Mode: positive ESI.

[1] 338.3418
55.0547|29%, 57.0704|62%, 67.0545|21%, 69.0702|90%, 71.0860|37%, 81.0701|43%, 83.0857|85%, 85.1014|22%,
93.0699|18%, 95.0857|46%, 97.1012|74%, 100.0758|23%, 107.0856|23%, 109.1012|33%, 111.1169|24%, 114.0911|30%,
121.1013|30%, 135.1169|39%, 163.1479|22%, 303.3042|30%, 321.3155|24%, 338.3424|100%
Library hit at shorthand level: FA 22:1 amide | C22H43NO | [M+H]+. Retention time: 546 s.
Peak assignments: 55.0547 C4H7+; 57.0704 C4H9+; 67.0545 C5H7+; 69.0702 C5H9+; 71.0860 C5H11+; 81.0701 C6H9+; 83.0857 C6H11+; 85.1014 C6H13+; 93.0699 C7H9+; 95.0857 C7H11+; 97.1012 C7H13+; 100.0758 C5H10NO+; 107.0856 C8H11+; 109.1012 C8H13+; 111.1169 C8H15+; 114.0911 C6H12NO+; 121.1013 C9H13+; 135.1169 C10H15+; 163.1479 C12H19+ (C10H25NO lost); 303.3042 C22H39+ (H2O + NH3 lost); 321.3155 C22H41O+ (NH3 lost); 338.3424 C22H44NO+ precursor

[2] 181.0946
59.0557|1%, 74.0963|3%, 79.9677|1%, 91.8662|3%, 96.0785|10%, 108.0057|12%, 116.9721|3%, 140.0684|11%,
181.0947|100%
Likely formula C7H14N2O2 ([M+Na]+, ion C7H14N2NaO2+). Estimated probability 0.96. Retention time: 712 s.
Peak assignments: 74.0963 C4H12N+ (C3H2NNaO2 lost); 96.0785 C4H11NNa+ (C3H3NO2 lost); 108.0057 C3H3NNaO2+ (C4H11N lost); 140.0684 C5H11NNaO2+ (C2H3N lost); 181.0947 C7H14N2NaO2+ precursor
Possible structures for C7H14N2O2 [M+Na]+ (probability): N-(diethylcarbamoyl)acetamide, CCN(CC)C(=O)NC(C)=O, p=14%; not listed, p=86%

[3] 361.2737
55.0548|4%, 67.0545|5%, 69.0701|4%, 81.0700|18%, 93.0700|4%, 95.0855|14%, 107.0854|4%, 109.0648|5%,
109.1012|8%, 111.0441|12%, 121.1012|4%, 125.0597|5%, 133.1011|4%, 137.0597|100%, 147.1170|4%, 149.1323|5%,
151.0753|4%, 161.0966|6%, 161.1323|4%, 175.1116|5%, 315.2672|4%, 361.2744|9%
Ion formula C23H37O3+; adduct and structure open. Estimated probability 0.99. Retention time: 467 s.
Peak assignments: 55.0548 C4H7+; 67.0545 C5H7+; 69.0701 C5H9+; 81.0700 C6H9+; 93.0700 C7H9+; 95.0855 C7H11+; 107.0854 C8H11+; 109.0648 C7H9O+; 109.1012 C8H13+; 111.0441 C6H7O2+; 121.1012 C9H13+; 125.0597 C7H9O2+; 133.1011 C10H13+; 137.0597 C8H9O2+; 147.1170 C11H15+; 149.1323 C11H17+; 151.0753 C9H11O2+; 161.0966 C11H13O+; 161.1323 C12H17+; 175.1116 C12H15O+ (C11H22O2 lost); 361.2744 C23H37O3+ precursor

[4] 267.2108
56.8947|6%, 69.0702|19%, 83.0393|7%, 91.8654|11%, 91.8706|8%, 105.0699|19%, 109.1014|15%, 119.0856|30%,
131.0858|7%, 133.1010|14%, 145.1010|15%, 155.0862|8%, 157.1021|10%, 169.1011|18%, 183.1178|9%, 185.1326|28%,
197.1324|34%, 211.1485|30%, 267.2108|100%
Ion formula C20H27+; adduct and structure open. Estimated probability 0.99. Retention time: 489 s.
Peak assignments: 69.0702 C5H9+ (C15H18 lost); 105.0699 C8H9+ (C12H18 lost); 109.1014 C8H13+ (C12H14 lost); 119.0856 C9H11+ (C11H16 lost); 131.0858 C10H11+ (C10H16 lost); 133.1010 C10H13+ (C10H14 lost); 145.1010 C11H13+ (C9H14 lost); 155.0862 C12H11+ (C8H16 lost); 157.1021 C12H13+ (C8H14 lost); 169.1011 C13H13+ (C7H14 lost); 183.1178 C14H15+ (C6H12 lost); 185.1326 C14H17+ (C6H10 lost); 197.1324 C15H17+ (C5H10 lost); 211.1485 C16H19+ (C4H8 lost); 267.2108 C20H27+ precursor

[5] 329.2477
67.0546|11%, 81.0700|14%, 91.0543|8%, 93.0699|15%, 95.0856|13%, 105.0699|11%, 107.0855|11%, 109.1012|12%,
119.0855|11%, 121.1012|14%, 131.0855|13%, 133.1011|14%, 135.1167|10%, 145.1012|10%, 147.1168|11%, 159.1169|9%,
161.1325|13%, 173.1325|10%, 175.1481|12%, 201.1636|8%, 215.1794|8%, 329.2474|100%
Ion formula C22H33O2+; adduct and structure open. Class: Fatty Acyls. Estimated probability 1.00. Retention time: 465 s.
Peak assignments: 67.0546 C5H7+; 81.0700 C6H9+; 91.0543 C7H7+; 93.0699 C7H9+; 95.0856 C7H11+; 105.0699 C8H9+; 107.0855 C8H11+; 109.1012 C8H13+; 119.0855 C9H11+; 121.1012 C9H13+; 131.0855 C10H11+ (C12H22O2 lost); 133.1011 C10H13+ (C12H20O2 lost); 135.1167 C10H15+ (C12H18O2 lost); 145.1012 C11H13+ (C11H20O2 lost); 147.1168 C11H15+ (C11H18O2 lost); 159.1169 C12H15+ (C10H18O2 lost); 161.1325 C12H17+ (C10H16O2 lost); 173.1325 C13H17+ (C9H16O2 lost); 175.1481 C13H19+ (C9H14O2 lost); 201.1636 C15H21+ (C7H12O2 lost); 215.1794 C16H23+ (C6H10O2 lost); 329.2474 C22H33O2+ precursor

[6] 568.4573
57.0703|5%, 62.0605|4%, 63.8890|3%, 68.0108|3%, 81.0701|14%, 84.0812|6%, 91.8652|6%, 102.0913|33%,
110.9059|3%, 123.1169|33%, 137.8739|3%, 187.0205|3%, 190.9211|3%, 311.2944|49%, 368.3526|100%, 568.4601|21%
Ion formula C33H62NO6+; adduct and structure open. Class: Fatty Acyls. Estimated probability 0.99. Retention time: 490 s.
Peak assignments: 57.0703 C4H9+; 81.0701 C6H9+; 84.0812 C5H10N+; 102.0913 C5H12NO+; 123.1169 C9H15+; 311.2944 C20H39O2+; 368.3526 C23H46NO2+; 568.4601 C33H62NO6+ precursor

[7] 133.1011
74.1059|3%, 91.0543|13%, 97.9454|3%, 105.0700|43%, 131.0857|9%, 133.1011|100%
Ion formula C10H13+; adduct and structure open. Estimated probability 1.00. Retention time: 476 s.
Peak assignments: 91.0543 C7H7+ (C3H6 lost); 105.0700 C8H9+ (C2H4 lost); 133.1011 C10H13+ precursor

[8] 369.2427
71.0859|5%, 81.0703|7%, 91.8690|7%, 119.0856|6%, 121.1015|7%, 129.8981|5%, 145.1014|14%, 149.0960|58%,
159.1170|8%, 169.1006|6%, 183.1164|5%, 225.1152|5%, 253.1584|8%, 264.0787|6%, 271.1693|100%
Ion formula probably C24H33O3+. Estimated probability 0.62. Retention time: 483 s.
Peak assignments: 71.0859 C5H11+; 81.0703 C6H9+; 119.0856 C9H11+; 121.1015 C9H13+; 145.1014 C11H13+; 149.0960 C10H13O+; 159.1170 C12H15+; 169.1006 C13H13+; 183.1164 C14H15+ (C10H18O3 lost); 253.1584 C18H21O+ (C6H12O2 lost); 271.1693 C18H23O2+ (C6H10O lost)

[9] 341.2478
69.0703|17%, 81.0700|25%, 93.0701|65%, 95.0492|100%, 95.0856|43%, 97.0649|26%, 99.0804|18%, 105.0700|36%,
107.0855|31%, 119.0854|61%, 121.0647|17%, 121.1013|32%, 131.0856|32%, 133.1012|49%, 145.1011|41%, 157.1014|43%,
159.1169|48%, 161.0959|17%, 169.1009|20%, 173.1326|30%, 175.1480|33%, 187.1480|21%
Ion formula C23H33O2+; adduct and structure open. Estimated probability 1.00. Retention time: 458 s.
Peak assignments: 69.0703 C5H9+; 81.0700 C6H9+; 93.0701 C7H9+; 95.0492 C6H7O+; 95.0856 C7H11+; 97.0649 C6H9O+; 99.0804 C6H11O+; 105.0700 C8H9+; 107.0855 C8H11+; 119.0854 C9H11+; 121.0647 C8H9O+; 121.1013 C9H13+; 131.0856 C10H11+; 133.1012 C10H13+; 145.1011 C11H13+ (C12H20O2 lost); 157.1014 C12H13+ (C11H20O2 lost); 159.1169 C12H15+ (C11H18O2 lost); 161.0959 C11H13O+ (C12H20O lost); 169.1009 C13H13+ (C10H20O2 lost); 173.1326 C13H17+ (C10H16O2 lost); 175.1480 C13H19+ (C10H14O2 lost); 187.1480 C14H19+ (C9H14O2 lost)

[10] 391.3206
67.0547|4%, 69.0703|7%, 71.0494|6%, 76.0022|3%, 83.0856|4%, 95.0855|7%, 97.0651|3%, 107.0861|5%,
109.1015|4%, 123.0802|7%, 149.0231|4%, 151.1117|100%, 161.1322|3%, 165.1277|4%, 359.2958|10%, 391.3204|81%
Ion formula probably C25H43O3+. Estimated probability 0.83. Retention time: 518 s.
Peak assignments: 69.0703 C5H9+; 71.0494 C4H7O+; 95.0855 C7H11+; 107.0861 C8H11+; 109.1015 C8H13+; 123.0802 C8H11O+; 151.1117 C10H15O+; 165.1277 C11H17O+; 391.3204 C25H43O3+ precursor

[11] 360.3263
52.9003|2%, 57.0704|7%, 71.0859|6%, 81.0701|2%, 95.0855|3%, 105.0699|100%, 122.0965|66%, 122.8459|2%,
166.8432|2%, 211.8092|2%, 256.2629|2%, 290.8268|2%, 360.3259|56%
Likely formula C24H41NO ([M+H]+, ion C24H42NO+). Class: Fatty Acyls. Estimated probability 0.99. Retention time: 526 s.
Peak assignments: 57.0704 C4H9+; 71.0859 C5H11+; 105.0699 C8H9+; 122.0965 C8H12N+; 360.3259 C24H42NO+ precursor
Possible structures for C24H41NO [M+H]+ (probability): C16 0 N-Acyl 2-phenylethylamine, CCCCCCCCCCCCCCCC(=O)NCCc1ccccc1, p=30%; not listed, p=70%

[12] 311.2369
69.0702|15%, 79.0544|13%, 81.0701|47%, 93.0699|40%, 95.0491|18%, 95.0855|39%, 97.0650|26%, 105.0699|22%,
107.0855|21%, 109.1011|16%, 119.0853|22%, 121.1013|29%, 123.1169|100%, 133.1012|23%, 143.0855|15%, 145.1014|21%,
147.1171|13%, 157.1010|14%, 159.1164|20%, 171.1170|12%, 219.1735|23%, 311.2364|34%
Ion formula C22H31O+; adduct and structure open. Estimated probability 0.99. Retention time: 508 s.
Peak assignments: 69.0702 C5H9+; 79.0544 C6H7+; 81.0701 C6H9+; 93.0699 C7H9+; 95.0491 C6H7O+; 95.0855 C7H11+; 97.0650 C6H9O+; 105.0699 C8H9+; 107.0855 C8H11+; 109.1011 C8H13+; 119.0853 C9H11+ (C13H20O lost); 121.1013 C9H13+ (C13H18O lost); 123.1169 C9H15+ (C13H16O lost); 133.1012 C10H13+ (C12H18O lost); 143.0855 C11H11+ (C11H20O lost); 145.1014 C11H13+ (C11H18O lost); 147.1171 C11H15+ (C11H16O lost); 157.1010 C12H13+ (C10H18O lost); 159.1164 C12H15+ (C10H16O lost); 171.1170 C13H15+ (C9H16O lost); 219.1735 C15H23O+ (C7H8 lost); 311.2364 C22H31O+ precursor

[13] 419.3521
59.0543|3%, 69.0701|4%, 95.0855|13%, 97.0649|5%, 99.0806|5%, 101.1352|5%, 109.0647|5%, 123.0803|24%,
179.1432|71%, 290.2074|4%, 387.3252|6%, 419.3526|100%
Ion formula C27H47O3+; adduct and structure open. Estimated probability 0.93. Retention time: 581 s.
Peak assignments: 69.0701 C5H9+; 95.0855 C7H11+; 97.0649 C6H9O+; 99.0806 C6H11O+; 109.0647 C7H9O+; 123.0803 C8H11O+; 179.1432 C12H19O+; 387.3252 C26H43O2+ (CH4O lost); 419.3526 C27H47O3+ precursor

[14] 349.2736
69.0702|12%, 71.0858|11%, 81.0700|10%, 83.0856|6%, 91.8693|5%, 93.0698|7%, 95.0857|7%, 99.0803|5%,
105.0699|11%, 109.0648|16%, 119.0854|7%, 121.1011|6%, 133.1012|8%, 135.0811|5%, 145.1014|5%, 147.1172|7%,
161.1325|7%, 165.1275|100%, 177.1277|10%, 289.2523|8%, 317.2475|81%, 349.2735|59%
Ion formula C22H37O3+; adduct and structure open. Estimated probability 0.99. Retention time: 466 s.
Peak assignments: 69.0702 C5H9+; 71.0858 C5H11+; 81.0700 C6H9+; 83.0856 C6H11+; 93.0698 C7H9+; 95.0857 C7H11+; 99.0803 C6H11O+; 105.0699 C8H9+; 109.0648 C7H9O+; 119.0854 C9H11+; 121.1011 C9H13+; 133.1012 C10H13+; 135.0811 C9H11O+; 145.1014 C11H13+; 147.1172 C11H15+; 161.1325 C12H17+ (C10H20O3 lost); 165.1275 C11H17O+ (C11H20O2 lost); 177.1277 C12H17O+ (C10H20O2 lost); 289.2523 C20H33O+ (C2H4O2 lost); 317.2475 C21H33O2+ (CH4O lost); 349.2735 C22H37O3+ precursor

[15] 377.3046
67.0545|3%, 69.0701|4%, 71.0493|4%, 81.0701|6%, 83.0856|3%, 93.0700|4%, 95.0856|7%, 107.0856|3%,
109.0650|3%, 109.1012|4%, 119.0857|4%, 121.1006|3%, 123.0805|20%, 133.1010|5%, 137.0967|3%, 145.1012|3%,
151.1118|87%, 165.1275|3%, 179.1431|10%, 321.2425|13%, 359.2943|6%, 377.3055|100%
Ion formula C24H41O3+; adduct and structure open. Estimated probability 0.99. Retention time: 459 s.
Peak assignments: 69.0701 C5H9+; 71.0493 C4H7O+; 81.0701 C6H9+; 93.0700 C7H9+; 95.0856 C7H11+; 109.1012 C8H13+; 119.0857 C9H11+; 123.0805 C8H11O+; 133.1010 C10H13+; 151.1118 C10H15O+; 179.1431 C12H19O+ (C12H22O2 lost); 321.2425 C20H33O3+ (C4H8 lost); 359.2943 C24H39O2+ (H2O lost); 377.3055 C24H41O3+ precursor

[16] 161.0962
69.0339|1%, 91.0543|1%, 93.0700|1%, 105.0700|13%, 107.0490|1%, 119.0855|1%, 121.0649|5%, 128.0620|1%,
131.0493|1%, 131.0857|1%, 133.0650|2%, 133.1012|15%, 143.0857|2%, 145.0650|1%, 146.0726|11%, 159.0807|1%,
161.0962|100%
Ion formula C11H13O+; adduct and structure open. Estimated probability 1.00. Retention time: 487 s.
Peak assignments: 69.0339 C4H5O+ (C7H8 lost); 91.0543 C7H7+ (C4H6O lost); 93.0700 C7H9+ (C4H4O lost); 105.0700 C8H9+ (C3H4O lost); 107.0490 C7H7O+ (C4H6 lost); 119.0855 C9H11+ (C2H2O lost); 121.0649 C8H9O+ (C3H4 lost); 131.0493 C9H7O+ (C2H6 lost); 131.0857 C10H11+ (CH2O lost); 133.0650 C9H9O+ (C2H4 lost); 133.1012 C10H13+ (CO lost); 143.0857 C11H11+ (H2O lost); 145.0650 C10H9O+ (CH4 lost); 146.0726 C10H10O+•; 161.0962 C11H13O+ precursor

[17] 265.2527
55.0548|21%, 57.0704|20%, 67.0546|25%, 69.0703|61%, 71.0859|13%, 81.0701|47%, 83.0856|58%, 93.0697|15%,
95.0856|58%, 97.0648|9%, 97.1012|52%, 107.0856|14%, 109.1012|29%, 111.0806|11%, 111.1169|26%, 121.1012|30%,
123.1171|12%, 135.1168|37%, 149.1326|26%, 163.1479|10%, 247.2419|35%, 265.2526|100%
Ion formula C18H33O+; adduct and structure open. Class: Fatty Acyls. Estimated probability 1.00. Retention time: 471 s.
Peak assignments: 55.0548 C4H7+; 57.0704 C4H9+; 67.0546 C5H7+ (C13H26O lost); 69.0703 C5H9+ (C13H24O lost); 71.0859 C5H11+ (C13H22O lost); 81.0701 C6H9+ (C12H24O lost); 83.0856 C6H11+ (C12H22O lost); 93.0697 C7H9+ (C11H24O lost); 95.0856 C7H11+ (C11H22O lost); 97.0648 C6H9O+ (C12H24 lost); 97.1012 C7H13+ (C11H20O lost); 107.0856 C8H11+ (C10H22O lost); 109.1012 C8H13+ (C10H20O lost); 111.0806 C7H11O+ (C11H22 lost); 111.1169 C8H15+ (C10H18O lost); 121.1012 C9H13+ (C9H20O lost); 123.1171 C9H15+ (C9H18O lost); 135.1168 C10H15+ (C8H18O lost); 149.1326 C11H17+ (C7H16O lost); 163.1479 C12H19+ (C6H14O lost); 247.2419 C18H31+ (H2O lost); 265.2526 C18H33O+ precursor

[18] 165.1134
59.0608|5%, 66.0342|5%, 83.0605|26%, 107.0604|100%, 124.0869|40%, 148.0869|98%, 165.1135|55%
Ion formula C8H13N4+; adduct and structure open. Estimated probability 1.00. Retention time: 710 s.
Peak assignments: 59.0608 C2H7N2+ (C6H6N2 lost); 66.0342 C4H4N+ (C4H9N3 lost); 83.0605 C4H7N2+ (C4H6N2 lost); 107.0604 C6H7N2+ (C2H6N2 lost); 124.0869 C6H10N3+ (C2H3N lost); 148.0869 C8H10N3+ (NH3 lost); 165.1135 C8H13N4+ precursor

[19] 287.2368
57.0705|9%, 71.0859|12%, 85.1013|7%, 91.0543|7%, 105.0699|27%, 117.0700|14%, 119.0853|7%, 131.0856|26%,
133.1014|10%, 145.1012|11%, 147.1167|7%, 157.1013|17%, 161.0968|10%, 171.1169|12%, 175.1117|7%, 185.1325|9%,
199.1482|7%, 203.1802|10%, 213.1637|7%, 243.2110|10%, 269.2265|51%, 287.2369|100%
Ion formula C20H31O+; adduct and structure open. Estimated probability 1.00. Retention time: 472 s.
Peak assignments: 57.0705 C4H9+; 71.0859 C5H11+; 85.1013 C6H13+; 91.0543 C7H7+ (C13H24O lost); 105.0699 C8H9+ (C12H22O lost); 117.0700 C9H9+ (C11H22O lost); 119.0853 C9H11+ (C11H20O lost); 131.0856 C10H11+ (C10H20O lost); 133.1014 C10H13+ (C10H18O lost); 145.1012 C11H13+ (C9H18O lost); 147.1167 C11H15+ (C9H16O lost); 157.1013 C12H13+ (C8H18O lost); 161.0968 C11H13O+ (C9H18 lost); 171.1169 C13H15+ (C7H16O lost); 175.1117 C12H15O+ (C8H16 lost); 185.1325 C14H17+ (C6H14O lost); 199.1482 C15H19+ (C5H12O lost); 203.1802 C15H23+ (C5H8O lost); 213.1637 C16H21+ (C4H10O lost); 243.2110 C18H27+ (C2H4O lost); 269.2265 C20H29+ (H2O lost); 287.2369 C20H31O+ precursor

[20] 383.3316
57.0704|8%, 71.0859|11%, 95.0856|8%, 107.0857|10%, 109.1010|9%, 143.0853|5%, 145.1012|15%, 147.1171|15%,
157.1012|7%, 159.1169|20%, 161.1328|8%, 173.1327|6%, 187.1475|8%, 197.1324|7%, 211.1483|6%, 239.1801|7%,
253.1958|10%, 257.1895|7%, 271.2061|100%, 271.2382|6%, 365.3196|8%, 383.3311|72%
Ion formula C27H43O+; adduct and structure open. Class: Steroids and steroid derivatives. Estimated probability 0.98. Retention time: 485 s.
Peak assignments: 57.0704 C4H9+; 71.0859 C5H11+; 95.0856 C7H11+; 107.0857 C8H11+; 109.1010 C8H13+; 143.0853 C11H11+; 145.1012 C11H13+; 147.1171 C11H15+; 157.1012 C12H13+; 159.1169 C12H15+; 161.1328 C12H17+; 173.1327 C13H17+; 187.1475 C14H19+ (C13H24O lost); 197.1324 C15H17+ (C12H26O lost); 211.1483 C16H19+ (C11H24O lost); 239.1801 C18H23+ (C9H20O lost); 253.1958 C19H25+ (C8H18O lost); 257.1895 C18H25O+ (C9H18 lost); 271.2061 C19H27O+ (C8H16 lost); 365.3196 C27H41+ (H2O lost); 383.3311 C27H43O+ precursor

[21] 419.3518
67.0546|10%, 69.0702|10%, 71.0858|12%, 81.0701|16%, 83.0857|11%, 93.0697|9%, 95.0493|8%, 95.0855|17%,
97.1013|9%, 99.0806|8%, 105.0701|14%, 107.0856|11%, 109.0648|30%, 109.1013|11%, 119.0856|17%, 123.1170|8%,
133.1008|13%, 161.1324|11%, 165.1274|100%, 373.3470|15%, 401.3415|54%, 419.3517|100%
Ion formula C27H47O3+; adduct and structure open. Estimated probability 0.99. Retention time: 509 s.
Peak assignments: 67.0546 C5H7+; 69.0702 C5H9+; 71.0858 C5H11+; 81.0701 C6H9+; 83.0857 C6H11+; 93.0697 C7H9+; 95.0493 C6H7O+; 95.0855 C7H11+; 97.1013 C7H13+; 99.0806 C6H11O+; 105.0701 C8H9+; 107.0856 C8H11+; 109.0648 C7H9O+; 109.1013 C8H13+; 119.0856 C9H11+; 123.1170 C9H15+; 133.1008 C10H13+; 161.1324 C12H17+; 165.1274 C11H17O+; 373.3470 C26H45O+ (CH2O2 lost); 401.3415 C27H45O2+ (H2O lost); 419.3517 C27H47O3+ precursor

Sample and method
Source given for the study: environmental samples
Mass spectrometer: Q Exactive
Method: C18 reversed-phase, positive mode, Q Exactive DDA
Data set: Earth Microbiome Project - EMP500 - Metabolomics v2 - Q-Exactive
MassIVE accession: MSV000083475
